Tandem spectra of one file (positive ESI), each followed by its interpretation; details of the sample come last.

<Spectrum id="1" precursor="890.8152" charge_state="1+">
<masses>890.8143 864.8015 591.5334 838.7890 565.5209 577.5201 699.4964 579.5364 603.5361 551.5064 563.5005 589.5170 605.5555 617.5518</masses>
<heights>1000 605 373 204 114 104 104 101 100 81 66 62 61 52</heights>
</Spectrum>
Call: Composition C56H108NO6+; not identified further. Likely class: Glycerolipids. Estimated probability 0.90. It comes off at 640 s.
Peak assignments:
  890.8143 C56H108NO6+ precursor
  864.8015 C54H106NO6+
  838.7890 C52H104NO6+
  617.5518 C40H73O4+
  603.5361 C39H71O4+
  591.5334 C38H71O4+
  589.5170 C38H69O4+
  579.5364 C37H71O4+
  577.5201 C37H69O4+
  565.5209 C36H69O4+
  563.5005 C36H67O4+

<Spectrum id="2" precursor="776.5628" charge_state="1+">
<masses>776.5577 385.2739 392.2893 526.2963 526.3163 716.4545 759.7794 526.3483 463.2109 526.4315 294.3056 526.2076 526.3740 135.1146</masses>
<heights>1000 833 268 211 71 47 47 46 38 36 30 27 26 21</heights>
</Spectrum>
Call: Composition C45H79NO7P+; not identified further. Likely class: Glycerophospholipids. Estimated probability 0.96. It comes off at 632 s.
Peak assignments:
  776.5577 C45H79NO7P+ precursor
  385.2739 C25H37O3+

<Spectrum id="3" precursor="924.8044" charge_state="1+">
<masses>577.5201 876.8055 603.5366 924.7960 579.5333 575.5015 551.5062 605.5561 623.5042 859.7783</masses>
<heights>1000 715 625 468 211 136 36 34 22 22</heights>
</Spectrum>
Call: Composition C59H106NO6+; not identified further. Likely class: Glycerolipids. Estimated probability 1.00. It comes off at 633 s.
Peak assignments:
  924.7960 C59H106NO6+ precursor
  579.5333 C37H71O4+
  577.5201 C37H69O4+
  575.5015 C37H67O4+

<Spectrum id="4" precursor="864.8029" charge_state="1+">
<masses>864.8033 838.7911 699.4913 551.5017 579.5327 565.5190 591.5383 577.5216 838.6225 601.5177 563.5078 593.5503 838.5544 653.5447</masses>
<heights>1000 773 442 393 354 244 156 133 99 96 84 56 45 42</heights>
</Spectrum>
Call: [M+NH4]+ of TG 51:1, C54H102O6 (rule-based lipid annotation). Co-elutes with scan 1, which gives this ion as a fragment: possibly formed in the source. It comes off at 640 s.
Peak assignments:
  864.8033 C54H106NO6+ precursor
  593.5503 C38H73O4+
  579.5327 C37H71O4+
  577.5216 C37H69O4+
  565.5190 C36H69O4+
  551.5017 C35H67O4+

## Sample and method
Organism: Mus musculus
Material: retinal tissue
Genotype: ABCA1/ABCG1 double knockout, RPE specific (Tyrosinase Cre)
Method: QTOF positive mode
Sex: female
Time: 1 year old
Project: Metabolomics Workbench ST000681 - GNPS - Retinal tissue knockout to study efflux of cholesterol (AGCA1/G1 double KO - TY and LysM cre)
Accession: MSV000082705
